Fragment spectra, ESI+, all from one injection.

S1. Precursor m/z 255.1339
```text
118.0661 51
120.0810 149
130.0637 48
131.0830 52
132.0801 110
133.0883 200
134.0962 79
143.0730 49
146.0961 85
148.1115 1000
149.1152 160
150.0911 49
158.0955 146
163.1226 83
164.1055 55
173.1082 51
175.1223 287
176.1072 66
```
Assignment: Likely formula C12H18N2O4 ([M+H]+, ion C12H19N2O4+). RT = 0.8 min.
Peak assignments: 120.0810 C8H10N+ loss of C4H9NO4; 130.0637 C9H8N+ loss of C3H11NO4; 132.0801 C9H10N+ loss of C3H9NO4; 133.0883 C9H11N+•; 134.0962 C9H12N+ loss of C3H7NO4; 146.0961 C10H12N+ loss of C2H7NO4; 148.1115 C10H14N+ loss of C2H5NO4; 150.0911 C9H12NO+ loss of C3H7NO3; 158.0955 C11H12N+ loss of CH7NO4; 163.1226 C10H15N2+ loss of C2H4O4; 164.1055 C10H14NO+ loss of C2H5NO3; 175.1223 C11H15N2+ loss of CH4O4; 176.1072 C11H14NO+ loss of CH5NO3
Ranked candidates for C12H18N2O4 [M+H]+: pyrraline, NC(CCCCn1c(C=O)ccc1CO)C(=O)O, p=0.30; not listed, p=0.70

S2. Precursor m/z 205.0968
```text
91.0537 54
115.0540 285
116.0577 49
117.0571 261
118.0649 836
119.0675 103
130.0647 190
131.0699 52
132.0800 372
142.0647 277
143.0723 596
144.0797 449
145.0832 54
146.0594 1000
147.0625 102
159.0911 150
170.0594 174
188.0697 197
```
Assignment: [M+H]+ of Tryptophan (C11H12N2O2); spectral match. NC(Cc1c[nH]c2ccccc12)C(=O)O. Belongs to Indoles and derivatives. RT = 0.9 min.
Peak assignments: 91.0537 C7H7+ loss of C4H6N2O2; 115.0540 C9H7+ loss of C2H6N2O2; 117.0571 C8H7N+•; 118.0649 C8H8N+ (*c1c[nH]c2ccccc12); 130.0647 C9H8N+ indolylmethyl (quinolinium); 132.0800 C9H10N+ (*Cc1c[nH]c2ccccc12); 142.0647 C10H8N+ loss of CH5NO2; 143.0723 C10H9N+•; 144.0797 C10H10N+ loss of CH3NO2; 146.0594 C9H8NO+ loss of C2H5NO; 159.0911 C10H11N2+ tryptophan immonium; 170.0594 C11H8NO+ loss of H2O + NH3; 188.0697 C11H10NO2+ loss of NH3

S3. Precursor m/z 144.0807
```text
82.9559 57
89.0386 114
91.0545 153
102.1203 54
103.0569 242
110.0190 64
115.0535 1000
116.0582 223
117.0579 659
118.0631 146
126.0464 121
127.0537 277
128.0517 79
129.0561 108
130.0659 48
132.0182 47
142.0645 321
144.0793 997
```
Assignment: Composition C10H10N+; not identified further. Class: Indoles and derivatives. Possibly formed in the source. RT = 1.3 min.
Peak assignments: 89.0386 C7H5+ loss of C3H5N; 91.0545 C7H7+ loss of C3H3N; 115.0535 C9H7+ loss of CH3N; 117.0579 C8H7N+•; 126.0464 C10H6+•; 127.0537 C10H7+ loss of NH3; 129.0561 C9H7N+•; 144.0793 C10H10N+ precursor

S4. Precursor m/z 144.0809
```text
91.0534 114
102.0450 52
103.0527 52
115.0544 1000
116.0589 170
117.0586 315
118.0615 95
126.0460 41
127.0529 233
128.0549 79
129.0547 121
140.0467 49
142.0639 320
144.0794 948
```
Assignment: Composition C10H10N+; not identified further. Class: Indoles and derivatives. Possibly formed in the source. RT = 1.4 min.
Peak assignments: 91.0534 C7H7+ loss of C3H3N; 103.0527 C8H7+ loss of C2H3N; 115.0544 C9H7+ loss of CH3N; 127.0529 C10H7+ loss of NH3; 144.0794 C10H10N+ precursor

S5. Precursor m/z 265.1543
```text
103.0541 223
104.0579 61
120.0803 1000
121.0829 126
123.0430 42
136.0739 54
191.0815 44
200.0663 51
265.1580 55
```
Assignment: Likely formula C14H20N2O3 ([M+H]+, ion C14H21N2O3+). Class: Carboxylic acids and derivatives. RT = 1.6 min.
Peak assignments: 103.0541 C8H7+ loss of C6H14N2O3; 120.0803 C8H10N+ loss of C6H11NO3; 123.0430 C7H7O2+ loss of C7H14N2O; 191.0815 C10H11N2O2+ loss of C4H10O

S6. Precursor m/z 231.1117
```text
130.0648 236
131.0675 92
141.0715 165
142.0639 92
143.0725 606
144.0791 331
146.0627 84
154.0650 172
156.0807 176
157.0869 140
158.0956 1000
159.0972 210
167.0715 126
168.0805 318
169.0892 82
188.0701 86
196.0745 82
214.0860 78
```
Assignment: [M+H]+ of C13H14N2O2. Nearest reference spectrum Tetrahydroharman-3-carboxylic acid, CC1NC(C(=O)O)Cc2c1[nH]c1ccccc21; the fit is partial, so an isomer is as likely. Compound class: Alkaloids and derivatives > Harmala alkaloids. RT = 2.1 min.
Peak assignments: 130.0648 C9H8N+ loss of C4H7NO2; 142.0639 C10H8N+ loss of C3H7NO2; 143.0725 C10H9N+•; 144.0791 C10H10N+ loss of C3H5NO2; 154.0650 C11H8N+ loss of C2H7NO2; 156.0807 C11H10N+ loss of C2H5NO2; 157.0869 C11H11N+•; 158.0956 C11H12N+ loss of C2H3NO2; 167.0715 C12H9N+•; 168.0805 C12H10N+ loss of CH5NO2; 188.0701 C11H10NO2+ loss of C2H5N; 196.0745 C13H10NO+ loss of H2O + NH3; 214.0860 C13H12NO2+ loss of NH3

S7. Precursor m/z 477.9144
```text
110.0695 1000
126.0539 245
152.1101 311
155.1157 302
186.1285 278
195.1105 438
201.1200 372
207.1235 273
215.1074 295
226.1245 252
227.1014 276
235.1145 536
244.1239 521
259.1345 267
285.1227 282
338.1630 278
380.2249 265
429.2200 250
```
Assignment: No annotation. RT = 2.5 min

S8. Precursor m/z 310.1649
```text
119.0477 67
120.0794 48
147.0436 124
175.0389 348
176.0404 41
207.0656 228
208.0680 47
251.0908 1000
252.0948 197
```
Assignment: Sinapine, C16H24NO5, [M]+, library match (level 2). SMILES COc1cc(C=CC(=O)OCC[N+](C)(C)C)cc(OC)c1O. Belongs to Cinnamic acids and derivatives. RT = 2.9 min.
Peak assignments: 119.0477 C8H7O+ loss of C8H17NO4; 147.0436 C9H7O2+ coumaroyl acylium; 207.0656 C11H11O4+ (*C(=O)C=Cc1cc(OC)c(O)c(OC)c1); 251.0908 C13H15O5+ (*CCOC(=O)C=Cc1cc(OC)c(O)c(OC)c1)

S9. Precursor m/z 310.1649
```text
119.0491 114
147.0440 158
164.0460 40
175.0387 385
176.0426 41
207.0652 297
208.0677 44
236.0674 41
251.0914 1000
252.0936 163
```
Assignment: C16H24NO5, seen as [M]+. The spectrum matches Sinapine, C(=Cc1cc(OC)c(O)c(OC)c1)C(=O)OCC[N+](C)(C)C (MSI level 2). Class: Cinnamic acids and derivatives. RT = 3.0 min.
Peak assignments: 119.0491 C8H7O+ loss of C8H17NO4; 147.0440 C9H7O2+ coumaroyl acylium; 207.0652 C11H11O4+ (*C(=O)C=Cc1cc(OC)c(O)c(OC)c1); 251.0914 C13H15O5+ (*CCOC(=O)C=Cc1cc(OC)c(O)c(OC)c1)

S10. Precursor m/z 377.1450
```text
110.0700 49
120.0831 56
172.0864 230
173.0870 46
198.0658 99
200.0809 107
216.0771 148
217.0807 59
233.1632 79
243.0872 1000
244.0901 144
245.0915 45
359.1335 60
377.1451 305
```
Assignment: Best structure, with high confidence: Riboflavin, Cc1cc2nc3c(=O)[nH]c(=O)nc-3n(CC(O)C(O)C(O)CO)c2cc1C (C17H20N4O6, [M+H]+). Class: Pteridines and derivatives. RT = 3.2 min.
Peak assignments: 110.0700 C5H8N3+; 172.0864 C10H10N3+; 198.0658 C11H8N3O+ loss of C6H13NO5; 200.0809 C11H10N3O+ loss of C6H11NO5; 216.0771 C11H10N3O2+ loss of C6H11NO4; 233.1632 C14H21N2O+ loss of C3N2O5; 359.1335 C17H19N4O5+ loss of H2O
Ranked candidates for C17H20N4O6 [M+H]+: Riboflavin, Cc1cc2nc3c(=O)[nH]c(=O)nc-3n(CC(O)C(O)C(O)CO)c2cc1C, p=0.90; not listed, p=0.10

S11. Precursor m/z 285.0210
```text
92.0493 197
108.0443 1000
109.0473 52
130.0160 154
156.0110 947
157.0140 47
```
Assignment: Best structure, with high confidence: Sulfachloropyridazine, Nc1ccc(S(=O)(=O)Nc2ccc(Cl)nn2)cc1 (C10H9ClN4O2S, [M+H]+). Class: Benzene and substituted derivatives. RT = 3.5 min.
Peak assignments: 92.0493 C6H6N+ (*c1ccc(N)cc1); 108.0443 C6H6NO+ loss of C4H4ClN3OS; 130.0160 C4H5ClN3+ (*Nc1ccc(Cl)nn1); 156.0110 C6H6NO2S+ (*S(=O)(=O)c1ccc(N)cc1)
Ranked candidates for C10H9ClN4O2S [M+H]+: Sulfachloropyridazine, Nc1ccc(S(=O)(=O)Nc2ccc(Cl)nn2)cc1, p=0.90; Sulfaclozine, Nc1ccc(S(=O)(=O)Nc2cncc(Cl)n2)cc1, p=0.04; not listed, p=0.06

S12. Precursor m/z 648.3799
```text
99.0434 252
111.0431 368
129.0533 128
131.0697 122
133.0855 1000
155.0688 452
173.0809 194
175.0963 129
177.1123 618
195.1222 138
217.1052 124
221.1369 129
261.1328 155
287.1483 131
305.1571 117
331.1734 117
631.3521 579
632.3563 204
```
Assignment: Likely formula C28H54O15 ([M+NH4]+, ion C28H58NO15+). RT = 4.0 min.
Peak assignments: 99.0434 C5H7O2+; 111.0431 C6H7O2+; 129.0533 C6H9O3+; 131.0697 C6H11O3+; 133.0855 C6H13O3+; 155.0688 C8H11O3+; 173.0809 C8H13O4+; 175.0963 C8H15O4+; 177.1123 C8H17O4+; 195.1222 C8H19O5+; 217.1052 C10H17O5+; 221.1369 C10H21O5+; 261.1328 C12H21O6+; 287.1483 C14H23O6+; 305.1571 C14H25O7+; 331.1734 C16H27O7+; 631.3521 C28H55O15+ loss of NH3
Ranked candidates for C28H54O15 [M+NH4]+: OCCOCCOCCOCCOCCOCCOC1COC2C(OCCOCCOCCOCCOCCO)COC12 (in silico), p=0.08; O=C(O)CCCCC(=O)OCCOCCOCCOCCOCCOCCOCCOCCOCCOCCOCCO, p=0.05; not listed, p=0.87

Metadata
The study covers: Homo sapiens, Rattus norvegicus
MS platform: maXis
Preparation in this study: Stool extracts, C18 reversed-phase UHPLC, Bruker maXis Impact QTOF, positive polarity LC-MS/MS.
Material: stool
Method: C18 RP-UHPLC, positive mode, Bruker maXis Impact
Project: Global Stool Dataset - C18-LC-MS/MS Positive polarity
Tags: Stool
